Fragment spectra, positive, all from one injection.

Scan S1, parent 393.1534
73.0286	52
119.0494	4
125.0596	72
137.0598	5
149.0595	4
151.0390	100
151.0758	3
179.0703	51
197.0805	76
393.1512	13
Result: Ion formula C20H25O8+; adduct and structure open. Class: Organooxygen compounds. (p = 1.00). Elutes at 2.6 min.
Peak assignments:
m/z 73.0286 C3H5O2+
m/z 125.0596 C7H9O2+
m/z 137.0598 C8H9O2+
m/z 151.0390 C8H7O3+
m/z 179.0703 C10H11O3+
m/z 197.0805 C10H13O4+
m/z 393.1512 C20H25O8+ precursor

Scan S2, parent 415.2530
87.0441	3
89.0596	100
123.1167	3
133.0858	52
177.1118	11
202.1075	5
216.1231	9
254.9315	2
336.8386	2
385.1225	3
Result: [M+H]+ of C18H38O10: Nonaethylene glycol, OCCOCCOCCOCCOCCOCCOCCOCCOCCO. (p = 0.91). Elutes at 2.6 min.
Peak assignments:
m/z 89.0596 C4H9O2+ (*CCOCCO)
m/z 133.0858 C6H13O3+ (*CCOCCOCCO)
m/z 177.1118 C8H17O4+ (*CCOCCOCCOCCO)
Candidates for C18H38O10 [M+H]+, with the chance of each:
Nonaethylene glycol, OCCOCCOCCOCCOCCOCCOCCOCCOCCO: 0.91
not listed: 0.09

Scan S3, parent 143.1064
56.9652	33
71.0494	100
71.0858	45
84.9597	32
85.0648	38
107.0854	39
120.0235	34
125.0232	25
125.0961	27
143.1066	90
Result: Ion formula C8H15O2+; adduct and structure open. (p = 1.00). Elutes at 2.7 min.
Peak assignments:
m/z 71.0494 C4H7O+ (loss of C4H8O)
m/z 71.0858 C5H11+ (loss of C3H4O2)
m/z 85.0648 C5H9O+ (loss of C3H6O)
m/z 107.0854 C8H11+ (loss of 2 H2O)
m/z 125.0961 C8H13O+ (loss of H2O)
m/z 143.1066 C8H15O2+ precursor

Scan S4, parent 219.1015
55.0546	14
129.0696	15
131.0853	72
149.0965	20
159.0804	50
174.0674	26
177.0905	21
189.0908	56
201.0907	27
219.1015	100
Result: Ion formula C13H15O3+; adduct and structure open. (p = 1.00). Elutes at 2.7 min.
Peak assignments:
m/z 55.0546 C4H7+
m/z 129.0696 C10H9+ (loss of C3H6O3)
m/z 131.0853 C10H11+ (loss of C3H4O3)
m/z 149.0965 C10H13O+ (loss of C3H2O2)
m/z 159.0804 C11H11O+ (loss of C2H4O2)
m/z 174.0674 C11H10O2+•
m/z 177.0905 C11H13O2+ (loss of C2H2O)
m/z 189.0908 C12H13O2+ (loss of CH2O)
m/z 201.0907 C13H13O2+ (loss of H2O)
m/z 219.1015 C13H15O3+ precursor

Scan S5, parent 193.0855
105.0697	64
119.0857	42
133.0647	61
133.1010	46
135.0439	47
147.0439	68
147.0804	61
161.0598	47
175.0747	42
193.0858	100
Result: Ion formula C11H13O3+; adduct and structure open. (p = 1.00). Elutes at 2.6 min.
Peak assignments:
m/z 105.0697 C8H9+ (loss of C3H4O3)
m/z 119.0857 C9H11+ (loss of C2H2O3)
m/z 133.0647 C9H9O+ (loss of C2H4O2)
m/z 135.0439 C8H7O2+ (loss of C3H6O)
m/z 147.0439 C9H7O2+ (loss of C2H6O)
m/z 147.0804 C10H11O+ (loss of CH2O2)
m/z 161.0598 C10H9O2+ (loss of CH4O)
m/z 175.0747 C11H11O2+ (loss of H2O)
m/z 193.0858 C11H13O3+ precursor

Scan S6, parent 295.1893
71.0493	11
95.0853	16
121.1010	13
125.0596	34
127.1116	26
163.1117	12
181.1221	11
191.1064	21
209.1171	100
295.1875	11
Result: Ion formula C17H27O4+; adduct and structure open. (p = 1.00). Elutes at 2.7 min.
Peak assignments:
m/z 71.0493 C4H7O+
m/z 95.0853 C7H11+
m/z 121.1010 C9H13+
m/z 125.0596 C7H9O2+
m/z 127.1116 C8H15O+
m/z 163.1117 C11H15O+
m/z 181.1221 C11H17O2+
m/z 191.1064 C12H15O2+
m/z 209.1171 C12H17O3+ (loss of C5H10O)
m/z 295.1875 C17H27O4+ precursor

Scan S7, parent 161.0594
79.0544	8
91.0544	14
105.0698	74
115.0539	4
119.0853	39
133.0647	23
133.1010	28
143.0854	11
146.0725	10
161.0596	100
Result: Ion formula C10H9O2+; adduct and structure open. (p = 1.00). Elutes at 2.6 min.
Peak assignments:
m/z 79.0544 C6H7+ (loss of C4H2O2)
m/z 91.0544 C7H7+ (loss of C3H2O2)
m/z 105.0698 C8H9+ (loss of C2O2)
m/z 115.0539 C9H7+ (loss of CH2O2)
m/z 133.0647 C9H9O+ (loss of CO)
m/z 161.0596 C10H9O2+ precursor
Candidates, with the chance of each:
2-Methoxycinnamic acid, COc1ccccc1C=CC(=O)O as [M+H-H2O]+: 0.18
6-Methylcoumarin, Cc1ccc2oc(=O)ccc2c1 as [M+H]+: 0.03
not listed: 0.79

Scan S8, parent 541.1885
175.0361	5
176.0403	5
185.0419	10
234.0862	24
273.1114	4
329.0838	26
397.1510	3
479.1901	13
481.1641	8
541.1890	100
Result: C23H34NaO13+; most likely C23H34O13 as [M+Na]+. No structure assigned. (p = 0.95). Elutes at 2.7 min.
Peak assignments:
m/z 175.0361 C8H8NaO3+
m/z 185.0419 C6H10NaO5+
m/z 234.0862 C11H15NaO4+•
m/z 273.1114 C16H17O4+
m/z 329.0838 C12H18NaO9+
m/z 479.1901 C22H32NaO10+ (loss of CH2O3)
m/z 541.1890 C23H34NaO13+ precursor
Candidates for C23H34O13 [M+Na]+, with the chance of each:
COc1cc(CCCO)cc(OC)c1OC1OC(COC(=O)CC(C)(O)CC(=O)O)C(O)C(O)C1O (in silico): 0.21
not listed: 0.79

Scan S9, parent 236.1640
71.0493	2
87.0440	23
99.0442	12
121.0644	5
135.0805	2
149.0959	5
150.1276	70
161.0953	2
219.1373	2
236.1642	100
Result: Ion formula C14H22NO2+; adduct and structure open. (p = 0.99). Elutes at 2.6 min.
Peak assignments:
m/z 87.0440 C4H7O2+
m/z 99.0442 C5H7O2+
m/z 121.0644 C8H9O+
m/z 149.0959 C10H13O+ (loss of C4H9NO)
m/z 150.1276 C10H16N+ (loss of C4H6O2)
m/z 236.1642 C14H22NO2+ precursor

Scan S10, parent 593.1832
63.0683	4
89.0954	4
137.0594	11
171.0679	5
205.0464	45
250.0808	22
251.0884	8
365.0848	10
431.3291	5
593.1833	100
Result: C26H34NaO14+; most likely C26H34O14 as [M+Na]+. No structure assigned. (p = 0.92). Elutes at 2.7 min.
Peak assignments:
m/z 89.0954 C5H13O+
m/z 137.0594 C8H9O2+
m/z 205.0464 C9H10NaO4+
m/z 250.0808 C11H15NaO5+•
m/z 251.0884 C11H16NaO5+
m/z 365.0848 C15H18NaO9+
m/z 593.1833 C26H34NaO14+ precursor
Candidates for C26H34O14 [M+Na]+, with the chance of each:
COc1cc(C(=O)OCC2OC(Oc3c(OC)cc(CC(O)CO)cc3OC)C(O)C(O)C2O)cc(OC)c1O (in silico): 0.11
not listed: 0.89

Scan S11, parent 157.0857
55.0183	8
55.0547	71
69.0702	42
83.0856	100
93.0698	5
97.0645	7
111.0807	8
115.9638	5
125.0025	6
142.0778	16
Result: Ion formula C8H13O3+; adduct and structure open. (p = 1.00). Elutes at 2.7 min.
Peak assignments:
m/z 55.0183 C3H3O+
m/z 55.0547 C4H7+
m/z 69.0702 C5H9+ (loss of C3H4O3)
m/z 83.0856 C6H11+ (loss of C2H2O3)
m/z 93.0698 C7H9+ (loss of CH2O2 + H2O)
m/z 97.0645 C6H9O+ (loss of C2H4O2)
m/z 111.0807 C7H11O+ (loss of CH2O2)

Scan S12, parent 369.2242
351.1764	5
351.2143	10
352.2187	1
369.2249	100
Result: C18H34NaO6+; most likely C18H34O6 as [M+Na]+. No structure assigned. (p = 0.99). Elutes at 2.6 min.
Peak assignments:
m/z 351.2143 C18H32NaO5+ (loss of H2O)
m/z 369.2249 C18H34NaO6+ precursor
Candidates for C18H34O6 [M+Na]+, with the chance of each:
Phloionic acid, O=C(O)CCCCCCCC(O)C(O)CCCCCCCC(=O)O: 0.14
13-(2,3-dihydroxycyclopentyl)-6,7-dihydroxytridecanoic acid, O=C(O)CCCCC(O)C(O)CCCCCCC1CCC(O)C1O: 0.03
not listed: 0.83

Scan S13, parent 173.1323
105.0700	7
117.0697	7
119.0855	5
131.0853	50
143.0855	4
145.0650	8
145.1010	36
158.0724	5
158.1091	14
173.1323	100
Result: Ion formula C13H17+; adduct and structure open. (p = 1.00). Elutes at 2.7 min.
Peak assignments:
m/z 105.0700 C8H9+ (loss of C5H8)
m/z 117.0697 C9H9+ (loss of C4H8)
m/z 119.0855 C9H11+ (loss of C4H6)
m/z 131.0853 C10H11+ (loss of C3H6)
m/z 143.0855 C11H11+ (loss of C2H6)
m/z 145.1010 C11H13+ (loss of C2H4)
m/z 158.1091 C12H14+•
m/z 173.1323 C13H17+ precursor

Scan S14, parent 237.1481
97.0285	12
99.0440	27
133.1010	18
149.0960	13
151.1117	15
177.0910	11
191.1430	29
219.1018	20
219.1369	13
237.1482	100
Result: Ion formula C14H21O3+; adduct and structure open. (p = 0.99). Elutes at 2.7 min.
Peak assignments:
m/z 97.0285 C5H5O2+
m/z 99.0440 C5H7O2+
m/z 133.1010 C10H13+
m/z 149.0960 C10H13O+ (loss of C4H8O2)
m/z 151.1117 C10H15O+ (loss of C4H6O2)
m/z 177.0910 C11H13O2+ (loss of C3H8O)
m/z 191.1430 C13H19O+ (loss of CH2O2)
m/z 219.1369 C14H19O2+ (loss of H2O)
m/z 237.1482 C14H21O3+ precursor

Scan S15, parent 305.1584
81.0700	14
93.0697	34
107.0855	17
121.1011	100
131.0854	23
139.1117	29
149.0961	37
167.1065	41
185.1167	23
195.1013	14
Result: C14H25O7+; most likely C14H24O7 as [M+H]+. No structure assigned. (p = 0.80). Elutes at 2.7 min.
Peak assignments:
m/z 81.0700 C6H9+
m/z 93.0697 C7H9+
m/z 107.0855 C8H11+
m/z 121.1011 C9H13+
m/z 131.0854 C10H11+
m/z 139.1117 C9H15O+
m/z 149.0961 C10H13O+
m/z 167.1065 C10H15O2+
m/z 185.1167 C10H17O3+
m/z 195.1013 C11H15O3+

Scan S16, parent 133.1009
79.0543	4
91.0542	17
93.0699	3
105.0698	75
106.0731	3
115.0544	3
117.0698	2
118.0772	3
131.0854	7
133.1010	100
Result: Ion formula C10H13+; adduct and structure open. (p = 1.00). Elutes at 2.7 min.
Peak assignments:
m/z 79.0543 C6H7+ (loss of C4H6)
m/z 91.0542 C7H7+ (loss of C3H6)
m/z 105.0698 C8H9+ (loss of C2H4)
m/z 133.1010 C10H13+ precursor

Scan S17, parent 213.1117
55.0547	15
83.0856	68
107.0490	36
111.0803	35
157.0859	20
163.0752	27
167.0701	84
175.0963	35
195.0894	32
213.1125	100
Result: C11H17O4+; most likely C11H16O4 as [M+H]+. No structure assigned. (p = 0.93). Elutes at 2.7 min.
Peak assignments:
m/z 55.0547 C4H7+
m/z 83.0856 C6H11+
m/z 107.0490 C7H7O+
m/z 111.0803 C7H11O+
m/z 157.0859 C8H13O3+ (loss of C3H4O)
m/z 163.0752 C10H11O2+ (loss of CH6O2)
m/z 167.0701 C9H11O3+ (loss of C2H6O)
m/z 175.0963 C8H15O4+ (loss of C3H2)
m/z 213.1125 C11H17O4+ precursor
Candidates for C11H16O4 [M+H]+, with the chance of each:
4-(3-hydroxypropyl)-2,6-dimethoxyphenol, COc1cc(CCCO)cc(OC)c1O: 0.26
not listed: 0.74

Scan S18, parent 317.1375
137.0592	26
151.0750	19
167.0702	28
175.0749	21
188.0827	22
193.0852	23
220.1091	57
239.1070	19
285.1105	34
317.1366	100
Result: Ion formula C18H21O5+; adduct and structure open. (p = 1.00). Elutes at 2.8 min.
Peak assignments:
m/z 137.0592 C8H9O2+
m/z 151.0750 C9H11O2+
m/z 167.0702 C9H11O3+
m/z 175.0749 C11H11O2+
m/z 188.0827 C12H12O2+•
m/z 193.0852 C11H13O3+
m/z 220.1091 C13H16O3+•
m/z 239.1070 C16H15O2+ (loss of C2H6O3)
m/z 317.1366 C18H21O5+ precursor

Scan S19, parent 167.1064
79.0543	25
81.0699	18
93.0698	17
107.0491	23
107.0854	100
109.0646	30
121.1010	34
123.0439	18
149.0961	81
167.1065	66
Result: Ion formula C10H15O2+; adduct and structure open. (p = 1.00). Elutes at 2.7 min.
Peak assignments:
m/z 79.0543 C6H7+ (loss of C4H8O2)
m/z 81.0699 C6H9+ (loss of C4H6O2)
m/z 93.0698 C7H9+ (loss of C3H6O2)
m/z 107.0491 C7H7O+ (loss of C3H8O)
m/z 107.0854 C8H11+ (loss of C2H4O2)
m/z 109.0646 C7H9O+ (loss of C3H6O)
m/z 121.1010 C9H13+ (loss of CH2O2)
m/z 123.0439 C7H7O2+ (loss of C3H8)
m/z 149.0961 C10H13O+ (loss of H2O)
m/z 167.1065 C10H15O2+ precursor

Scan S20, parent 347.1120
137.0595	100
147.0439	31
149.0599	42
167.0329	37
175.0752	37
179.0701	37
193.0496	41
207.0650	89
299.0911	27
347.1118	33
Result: Ion formula C18H19O7+; adduct and structure open. (p = 1.00). Elutes at 2.6 min.
Peak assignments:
m/z 137.0595 C8H9O2+
m/z 147.0439 C9H7O2+
m/z 149.0599 C9H9O2+
m/z 167.0329 C8H7O4+
m/z 175.0752 C11H11O2+
m/z 179.0701 C10H11O3+
m/z 193.0496 C10H9O4+
m/z 207.0650 C11H11O4+
m/z 299.0911 C17H15O5+ (loss of CH4O2)
m/z 347.1118 C18H19O7+ precursor
Candidates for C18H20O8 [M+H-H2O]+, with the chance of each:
guaiacylglycerol-beta-vanillic acid ether, COc1cc(C(O)C(CO)Oc2ccc(C(=O)O)cc2OC)ccc1O: 0.10
not listed: 0.90

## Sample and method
Organism: Homo sapiens
MS platform: Q Exactive
Sample: treatment: sleep restriction/sleep loss; method: C18 reverse phase, positive mode, Q Exactive; time: visit 2; material: stool; extract: ethanol-water (9:1)
Dataset: ONR Primary - Stool
